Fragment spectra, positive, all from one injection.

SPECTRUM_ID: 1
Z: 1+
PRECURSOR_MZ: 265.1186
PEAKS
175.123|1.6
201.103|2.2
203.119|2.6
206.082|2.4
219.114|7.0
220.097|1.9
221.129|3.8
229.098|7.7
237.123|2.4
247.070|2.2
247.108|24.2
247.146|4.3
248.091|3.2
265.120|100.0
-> Unassigned. Eluted at 120 s.

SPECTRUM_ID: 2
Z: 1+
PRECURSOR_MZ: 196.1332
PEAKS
117.055|13.0
119.049|4.7 C8H7O+ loss of C3H11NO
133.101|3.7 C10H13+ loss of CH5NO2
136.076|25.6 C8H10NO+ loss of C3H8O
137.060|11.7 C8H9O2+ loss of C3H9N
147.044|2.9
150.091|3.6 C9H12NO+ loss of C2H6O
160.112|2.4 C11H14N+ loss of 2 H2O
161.096|6.7 C11H13O+ loss of H2O + NH3
164.070|5.5
178.086|9.2
178.122|19.7 C11H16NO+ loss of H2O
179.070|6.3
196.133|100.0 precursor
-> Ion formula C11H18NO2+; adduct and structure open. (p = 1.00). Eluted at 132 s.

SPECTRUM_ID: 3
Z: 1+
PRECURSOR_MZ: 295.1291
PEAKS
148.112|3.8 C10H14N+
221.131|3.5
231.115|4.4
233.129|12.4 C13H17N2O2+ loss of CH2O3
235.109|3.6
249.124|10.3 C13H17N2O3+ loss of CH2O2
251.139|4.5 C13H19N2O3+ loss of CO2
259.108|5.1 C14H15N2O3+ loss of 2 H2O
263.103|3.9 C13H15N2O4+ loss of CH4O
277.082|4.1
277.118|28.3 C14H17N2O4+ loss of H2O
277.154|4.9
278.103|4.6 C14H16NO5+ loss of NH3
295.130|100.0 precursor
-> Ion formula C14H19N2O5+; adduct and structure open. (p = 1.00). Eluted at 136 s.

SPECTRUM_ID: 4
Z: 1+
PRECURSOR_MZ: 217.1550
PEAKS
84.045|31.7 C4H6NO+
86.097|2.3
88.112|100.0 C5H14N+
97.065|1.5
102.055|1.5
111.044|1.8
125.060|1.6
130.050|18.1 C5H8NO3+ loss of C5H13N
158.060|1.5
171.149|19.7 C9H19N2O+ loss of CH2O2
199.086|5.5
199.145|1.7 C10H19N2O2+ loss of H2O
200.128|86.0 C10H18NO3+ loss of NH3
217.155|22.9 precursor
-> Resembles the [M+H]+ spectrum of Theanine (CCNC(=O)CCC(N)C(=O)O, m/z 175.1077); the precursor differs by +C3H6. Formula C10H20N2O3, [M+H]+. The link is tentative. Eluted at 190 s.

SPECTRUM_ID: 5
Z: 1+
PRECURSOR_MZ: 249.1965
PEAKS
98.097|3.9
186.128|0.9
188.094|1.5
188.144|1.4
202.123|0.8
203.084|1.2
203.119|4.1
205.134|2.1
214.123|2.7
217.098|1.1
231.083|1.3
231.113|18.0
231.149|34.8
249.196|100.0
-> No confident match or formula. Eluted at 150 s.

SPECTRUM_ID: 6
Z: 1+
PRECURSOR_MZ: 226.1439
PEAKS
134.096|14.2 C9H12N+ loss of C3H8O3
135.080|2.4 C9H11O+ loss of C3H9NO2
148.112|2.5 C10H14N+ loss of C2H6O3
162.091|7.0 C10H12NO+ loss of C2H8O2
166.122|3.7 C10H16NO+ loss of C2H4O2
176.107|1.7
178.123|10.2 C11H16NO+ loss of CH4O2
180.102|2.9 C10H14NO2+ loss of C2H6O
184.133|2.4 C10H18NO2+ loss of C2H2O
194.117|6.3 C11H16NO2+ loss of CH4O
208.060|1.2
208.098|2.1
208.133|43.6 C12H18NO2+ loss of H2O
226.143|100.0 precursor
-> Ion C12H20NO3+, likely [M+H]+ of C12H19NO3; structure open. (p = 0.88). Eluted at 158 s.

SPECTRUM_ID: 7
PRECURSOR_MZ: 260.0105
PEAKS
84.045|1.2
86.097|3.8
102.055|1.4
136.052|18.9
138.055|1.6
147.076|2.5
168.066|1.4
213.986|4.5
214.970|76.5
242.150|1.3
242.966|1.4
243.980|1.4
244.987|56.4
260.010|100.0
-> Not annotated. Eluted at 125 s.

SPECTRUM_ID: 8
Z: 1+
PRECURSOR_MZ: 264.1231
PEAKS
126.055|1.2 C6H8NO2+
160.112|2.3 C11H14N+
190.086|1.1 C11H12NO2+ loss of C3H6O2
200.108|0.9 C13H14NO+ loss of CH2O2 + H2O
204.101|1.3 C12H14NO2+ loss of C2H4O2
218.117|3.5 C13H16NO2+ loss of CH2O2
219.113|1.0
220.132|1.4
222.112|2.2 C12H16NO3+ loss of C2H2O
228.102|1.0 C14H14NO2+ loss of 2 H2O
246.112|8.4 C14H16NO3+ loss of H2O
246.149|2.1
247.108|1.4
264.124|100.0 precursor
-> Ion formula C14H18NO4+; adduct and structure open. (p = 1.00). Eluted at 125 s.

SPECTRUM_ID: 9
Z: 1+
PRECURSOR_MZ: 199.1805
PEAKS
86.097|1.6
93.070|3.0
95.049|2.2
106.992|2.1
111.081|1.5
114.091|100.0 C6H12NO+ loss of C5H11N
125.003|4.5
131.118|68.9 C6H15N2O+ loss of C5H8
135.081|1.5
139.041|1.4
139.059|1.8
158.003|2.2
164.071|2.4
199.180|16.2 precursor
-> Ion C11H23N2O+, likely [M+H]+ of C11H22N2O; structure open. (p = 0.95). Eluted at 142 s.
Chance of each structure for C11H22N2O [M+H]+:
CC(=O)NCCCCNC1CCCC1: 0.16
not listed: 0.84

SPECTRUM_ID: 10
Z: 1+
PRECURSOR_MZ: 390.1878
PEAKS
84.045|64.2 C4H6NO+
86.097|39.2 C5H12N+
102.055|78.4 C4H8NO2+
116.071|13.9 C5H10NO2+
129.066|17.1 C5H9N2O2+
130.050|35.7 C5H8NO3+
132.102|28.5 C6H14NO2+
197.128|100.0 C10H17N2O2+
241.082|15.9 C10H13N2O5+
243.134|95.4 C11H19N2O4+
259.092|46.9 C10H15N2O6+
309.097|17.9
337.092|15.3
355.102|18.9
-> Ion C16H28N3O8+, likely [M+H]+ of C16H27N3O8; structure open. (p = 0.98). Eluted at 154 s.

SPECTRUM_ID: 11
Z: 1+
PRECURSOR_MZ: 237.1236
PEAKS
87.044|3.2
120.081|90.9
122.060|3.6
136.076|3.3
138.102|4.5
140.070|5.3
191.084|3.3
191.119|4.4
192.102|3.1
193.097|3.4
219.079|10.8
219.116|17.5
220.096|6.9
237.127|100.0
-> No confident match or formula. Eluted at 124 s.

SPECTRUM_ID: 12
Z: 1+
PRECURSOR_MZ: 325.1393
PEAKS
221.129|6.6 C12H17N2O2+
261.121|7.4
262.108|7.1 C14H16NO4+ loss of CH5NO2
263.139|6.3 C14H19N2O3+ loss of CH2O3
279.133|12.6 C14H19N2O4+ loss of CH2O2
280.118|5.2 C14H18NO5+ loss of CH3NO
289.119|11.7 C15H17N2O4+ loss of 2 H2O
290.102|6.3 C15H16NO5+ loss of H2O + NH3
293.113|7.5 C14H17N2O5+ loss of CH4O
307.091|7.2
307.129|41.5 C15H19N2O5+ loss of H2O
307.166|6.4
308.111|11.2
325.140|100.0 precursor
-> Ion formula C15H21N2O6+; adduct and structure open. (p = 0.99). Eluted at 153 s.

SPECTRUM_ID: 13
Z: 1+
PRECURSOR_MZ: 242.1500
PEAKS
80.050|1.8
86.097|1.8
97.065|2.2 C6H9O+
124.112|2.4 C8H14N+
164.107|9.4 C10H14NO+ loss of CH6N2O2
182.118|17.9 C10H16NO2+ loss of CH4N2O
196.097|1.7
197.128|2.5 C10H17N2O2+ loss of CH3NO
200.128|51.4 C10H18NO3+ loss of CH2N2
224.091|2.2
224.129|1.8
224.162|2.4
225.124|3.2 C11H17N2O3+ loss of NH3
242.150|100.0 precursor
-> Ion C11H20N3O3+, likely [M+H]+ of C11H19N3O3; structure open. (p = 0.93). Eluted at 160 s.
Chance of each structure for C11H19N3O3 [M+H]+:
CC1(O)CC2CNC(=N)NC2(C)C(=O)CC1O: 0.11
CC12CC3CNC(=N)NC3(C)C(O)(CC1O)O2: 0.09
not listed: 0.80

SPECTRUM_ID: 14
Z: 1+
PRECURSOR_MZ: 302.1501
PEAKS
86.097|5.0 C5H12N+
110.084|9.9
123.092|76.4 C7H11N2+
140.118|5.6 C7H14N3+
163.075|1.8
167.082|8.2 C8H11N2O2+
184.108|10.0 C8H14N3O2+
256.145|5.9 C15H18N3O+ loss of CH2O2
257.994|2.5
258.160|30.2 C15H20N3O+ loss of CO2
267.086|2.0
284.139|4.8 C16H18N3O2+ loss of H2O
285.097|1.6
302.149|100.0 precursor
-> Ion C16H20N3O3+, likely [M+H]+ of C16H19N3O3; structure open. (p = 0.77). Eluted at 160 s.

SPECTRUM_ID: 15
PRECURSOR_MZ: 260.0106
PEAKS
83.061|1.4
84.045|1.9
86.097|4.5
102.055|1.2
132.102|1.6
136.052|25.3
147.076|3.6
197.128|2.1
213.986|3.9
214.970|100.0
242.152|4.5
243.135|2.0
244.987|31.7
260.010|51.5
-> Unknown. Eluted at 119 s.

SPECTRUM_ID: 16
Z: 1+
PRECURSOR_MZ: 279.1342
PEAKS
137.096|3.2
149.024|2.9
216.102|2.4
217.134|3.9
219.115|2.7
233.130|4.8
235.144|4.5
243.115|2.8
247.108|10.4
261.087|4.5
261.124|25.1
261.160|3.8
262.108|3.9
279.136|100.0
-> Unknown. Eluted at 174 s.

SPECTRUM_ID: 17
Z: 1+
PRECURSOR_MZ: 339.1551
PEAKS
164.070|6.3 C9H10NO2+
182.081|6.0 C9H12NO3+
275.098|6.8
289.118|5.7 C15H17N2O4+ loss of CH6O2
293.109|7.1
293.149|7.8 C15H21N2O4+ loss of CH2O2
303.096|5.5
303.131|7.0
304.119|5.7 C16H18NO5+ loss of H2O + NH3
307.129|8.7 C15H19N2O5+ loss of CH4O
321.107|18.6
321.144|31.9 C16H21N2O5+ loss of H2O
322.131|9.5
339.156|100.0 precursor
-> Ion formula C16H23N2O6+; adduct and structure open. (p = 0.94). Eluted at 178 s.
Chance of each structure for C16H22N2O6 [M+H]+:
Pyriferine b, C=C1CCC(OC)C(=O)C1=C(O)C1(C)NC(=O)CCC(N)C(=O)O1: 0.13
not listed: 0.87

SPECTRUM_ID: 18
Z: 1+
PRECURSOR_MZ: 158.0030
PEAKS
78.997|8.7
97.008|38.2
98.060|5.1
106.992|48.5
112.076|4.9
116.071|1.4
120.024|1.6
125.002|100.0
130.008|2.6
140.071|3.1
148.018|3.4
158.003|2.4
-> Unassigned. Eluted at 106 s.

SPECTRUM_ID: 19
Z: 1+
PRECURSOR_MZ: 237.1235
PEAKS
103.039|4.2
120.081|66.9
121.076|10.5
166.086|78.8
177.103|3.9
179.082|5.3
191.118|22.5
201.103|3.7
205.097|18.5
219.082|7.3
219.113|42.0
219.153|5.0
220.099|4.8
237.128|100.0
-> Not annotated. Eluted at 158 s.

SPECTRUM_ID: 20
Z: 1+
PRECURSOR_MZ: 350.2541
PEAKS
79.054|7.5 C6H7+
81.070|10.4 C6H9+
93.070|9.6 C7H9+
95.085|9.4 C7H11+
119.086|9.4 C9H11+
121.101|11.2 C9H13+
130.159|7.1 C8H20N+
133.101|7.1 C10H13+
252.232|13.9 C16H30NO+ loss of CH6O5
296.222|14.8 C17H30NO3+ loss of 3 H2O
314.232|65.9 C17H32NO4+ loss of 2 H2O
332.186|11.6
332.243|67.2 C17H34NO5+ loss of H2O
350.253|100.0 precursor
-> Ion C17H36NO6+, likely [M+H]+ of C17H35NO6; structure open. (p = 0.72). Eluted at 184 s.

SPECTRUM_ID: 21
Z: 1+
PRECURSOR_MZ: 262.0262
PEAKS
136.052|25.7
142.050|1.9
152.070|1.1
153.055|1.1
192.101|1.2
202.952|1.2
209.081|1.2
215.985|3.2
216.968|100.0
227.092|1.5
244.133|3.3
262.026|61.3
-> Unknown. Eluted at 119 s.

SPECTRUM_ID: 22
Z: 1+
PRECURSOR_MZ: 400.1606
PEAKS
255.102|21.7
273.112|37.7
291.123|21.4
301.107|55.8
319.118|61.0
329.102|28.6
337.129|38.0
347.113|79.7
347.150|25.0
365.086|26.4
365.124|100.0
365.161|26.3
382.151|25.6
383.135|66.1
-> No confident match or formula. Eluted at 196 s.

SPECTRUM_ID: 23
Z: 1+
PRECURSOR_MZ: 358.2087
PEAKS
86.096|5.1 C5H12N+
97.076|6.1 C5H9N2+
114.103|52.8 C5H12N3+
115.086|2.3 C5H11N2O+
132.029|2.2 C4H6NO4+
172.097|3.2 C8H14NO3+
200.092|33.0 C9H14NO4+
244.213|3.0 C11H26N5O+
299.160|6.2 C14H23N2O5+ loss of CH5N3
316.187|2.5 C14H26N3O5+ loss of CH2N2
323.114|2.3
330.213|5.4 C14H28N5O4+ loss of CO
341.183|3.0 C15H25N4O5+ loss of NH3
358.209|100.0 precursor
-> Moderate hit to 3-[[(2S)-1-(4-carbamimidamidobutylamino)-4-methyl-1-oxopentan-2-yl]carbamoyl]oxirane-2-carboxylic acid, CC(C)CC(N=C(O)C1OC1C(=O)O)C(O)=NCCCCNC(=N)N; C15H27N5O5 as [M+H]+. The formula is firmer than the structure. Eluted at 180 s.

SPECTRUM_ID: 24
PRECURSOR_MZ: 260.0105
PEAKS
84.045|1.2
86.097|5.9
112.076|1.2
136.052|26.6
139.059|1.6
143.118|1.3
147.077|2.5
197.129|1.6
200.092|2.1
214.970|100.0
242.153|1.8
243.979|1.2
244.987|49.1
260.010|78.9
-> No annotation. Eluted at 108 s.

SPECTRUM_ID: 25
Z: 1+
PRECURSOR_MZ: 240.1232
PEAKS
120.081|3.0
148.076|12.6 C9H10NO+ loss of C3H8O3
162.091|3.7
164.107|1.2
172.133|2.4
176.070|1.8
180.102|4.4 C10H14NO2+ loss of C2H4O2
192.102|30.5 C11H14NO2+ loss of CH4O2
194.081|1.5
194.117|4.0
208.096|1.1
212.011|2.3
222.113|100.0 C12H16NO3+ loss of H2O
240.123|55.7 precursor
-> Ion C12H18NO4+, likely [M+H]+ of C12H17NO4; structure open. (p = 0.76). Eluted at 187 s.

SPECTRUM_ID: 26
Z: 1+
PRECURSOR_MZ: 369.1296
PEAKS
138.055|12.1 C7H8NO2+
287.095|10.7
291.098|20.5 C14H15N2O5+ loss of C2H6O3
305.110|21.1 C12H19NO8+•
307.128|11.8 C15H19N2O5+ loss of CH2O3
309.108|10.1 C14H17N2O6+ loss of C2H4O2
319.093|14.3 C15H15N2O6+ loss of CH6O2
323.124|17.0 C15H19N2O6+ loss of CH2O2
333.106|24.5
334.093|13.5 C16H16NO7+ loss of H2O + NH3
351.118|100.0 C16H19N2O7+ loss of H2O
351.157|16.0
352.100|17.1
369.129|91.6 precursor
-> Ion formula C16H21N2O8+; adduct and structure open. (p = 0.94). Eluted at 118 s.

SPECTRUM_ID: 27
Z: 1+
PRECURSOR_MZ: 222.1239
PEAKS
120.081|100.0 C8H10N+
131.049|6.6 C9H7O+ loss of C2H9N3O
133.101|4.4 C10H13+ loss of CH3N3O2
149.060|4.4 C9H9O2+ loss of C2H7N3
159.092|10.6 C10H11N2+ loss of CH5NO2
161.096|7.0
166.086|45.2 C9H12NO2+ loss of C2H4N2
176.106|5.3
176.118|13.7 C10H14N3+ loss of CH2O2
190.086|4.2
204.101|30.8
204.138|12.4
205.097|4.9 C11H13N2O2+ loss of NH3
222.124|93.3 precursor
-> Ion formula C11H16N3O2+; adduct and structure open. (p = 1.00). Eluted at 199 s.

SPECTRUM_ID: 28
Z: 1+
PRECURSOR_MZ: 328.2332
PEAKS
89.060|79.7 C4H9O2+
107.071|2.1
133.086|66.8 C6H13O3+
177.112|22.9 C8H17O4+
184.133|2.0
195.123|4.6 C8H19O5+
239.149|4.9 C10H23O6+ loss of C4H11NO
247.096|2.0
283.175|100.0 C12H27O7+ loss of C2H7N
292.119|1.9
293.104|3.3
310.093|2.0
310.129|3.1
311.116|4.4
-> Ion C14H34NO7+, likely [M+NH4]+ of C14H30O7; structure open. (p = 0.97). Eluted at 175 s.

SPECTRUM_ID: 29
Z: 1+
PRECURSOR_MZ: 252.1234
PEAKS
178.086|7.4 C10H12NO2+ loss of C3H6O2
178.123|10.2 C11H16NO+ loss of C2H2O3
188.107|5.7 C12H14NO+ loss of CH2O2 + H2O
189.102|3.4
192.101|8.9 C11H14NO2+ loss of C2H4O2
206.082|4.4 C11H12NO3+ loss of C2H6O
206.117|13.8 C12H16NO2+ loss of CH2O2
216.102|3.9
222.149|7.0
234.080|5.0
234.113|100.0 C13H16NO3+ loss of H2O
234.146|7.8
235.109|3.2
252.121|47.3 precursor
-> Ion C13H18NO4+, likely [M+H]+ of C13H17NO4; structure open. (p = 0.90). Eluted at 137 s.

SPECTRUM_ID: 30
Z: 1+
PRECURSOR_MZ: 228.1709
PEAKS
94.065|2.7
96.081|2.2
107.086|3.0
125.096|3.2 C8H13O+
133.101|1.9
150.128|12.0 C10H16N+ loss of CH6N2O2
168.065|2.5
168.138|32.8 C10H18NO+ loss of CH4N2O
182.081|3.6
186.149|75.2 C10H20NO2+ loss of CH2N2
210.076|3.5
210.110|3.1
210.163|5.5
228.172|100.0 precursor
-> Tentative composition C11H22N3O2+. (p = 0.80). Eluted at 170 s.

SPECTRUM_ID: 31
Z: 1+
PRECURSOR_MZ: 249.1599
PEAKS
186.128|2.7
187.086|2.6
188.094|12.7 C11H12N2O+•
188.144|3.8
189.103|3.0
203.083|5.6
203.118|19.4 C12H15N2O+ loss of C2H6O
205.133|3.4
214.123|7.2 C14H16NO+ loss of H2O + NH3
216.090|7.1
231.084|3.6
231.113|90.6
231.149|100.0 C14H19N2O+ loss of H2O
249.162|40.1 precursor
-> Ion formula C14H21N2O2+; adduct and structure open. (p = 1.00). Eluted at 155 s.

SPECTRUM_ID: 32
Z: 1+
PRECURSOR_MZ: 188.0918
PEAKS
82.029|4.5 C4H4NO+
86.060|18.2 C4H8NO+
96.044|16.5 C5H6NO+ loss of C3H8O3
98.060|2.6
100.039|1.9
114.055|44.0 C5H8NO2+ loss of C3H6O2
128.071|100.0 C6H10NO2+ loss of C2H4O2
129.055|3.3
142.050|5.0 C6H8NO3+ loss of C2H6O
142.086|9.0 C7H12NO2+ loss of CH2O2
146.081|89.3 C6H12NO3+ loss of C2H2O
156.065|42.7 C7H10NO3+ loss of CH4O
170.081|3.1
188.092|10.5 precursor
-> Ion formula C8H14NO4+; adduct and structure open. (p = 1.00). Eluted at 170 s.

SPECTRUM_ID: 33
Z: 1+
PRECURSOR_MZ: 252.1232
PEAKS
105.070|100.0 C8H9+
176.107|5.1 C11H14NO+ loss of C2H4O3
177.111|12.6
188.070|2.7
188.107|6.5 C12H14NO+ loss of CH2O2 + H2O
190.086|2.7
206.082|3.4
206.117|27.6 C12H16NO2+ loss of CH2O2
216.102|4.2 C13H14NO2+ loss of 2 H2O
220.096|4.2 C12H14NO3+ loss of CH4O
234.079|4.4
234.113|48.7 C13H16NO3+ loss of H2O
234.150|4.2
252.123|66.5 precursor
-> Ion C13H18NO4+, likely [M+H]+ of C13H17NO4; structure open. Likely class: Carboxylic acids and derivatives. (p = 0.97). Eluted at 174 s.
Chance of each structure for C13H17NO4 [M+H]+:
2-(2-phenylethylamino)pentanedioic acid, O=C(O)CCC(NCCc1ccccc1)C(=O)O (in silico): 0.10
not listed: 0.90

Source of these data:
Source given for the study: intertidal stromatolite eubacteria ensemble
MS platform: Q Exactive
Study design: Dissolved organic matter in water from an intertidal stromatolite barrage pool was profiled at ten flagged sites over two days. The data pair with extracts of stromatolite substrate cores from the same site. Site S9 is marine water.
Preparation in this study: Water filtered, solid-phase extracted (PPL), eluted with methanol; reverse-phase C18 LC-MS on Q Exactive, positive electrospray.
Sample: setting: marine water; site: S9; material: pool water (dissolved organic matter); method: C18 reverse phase, positive ESI, Q Exactive
Dataset: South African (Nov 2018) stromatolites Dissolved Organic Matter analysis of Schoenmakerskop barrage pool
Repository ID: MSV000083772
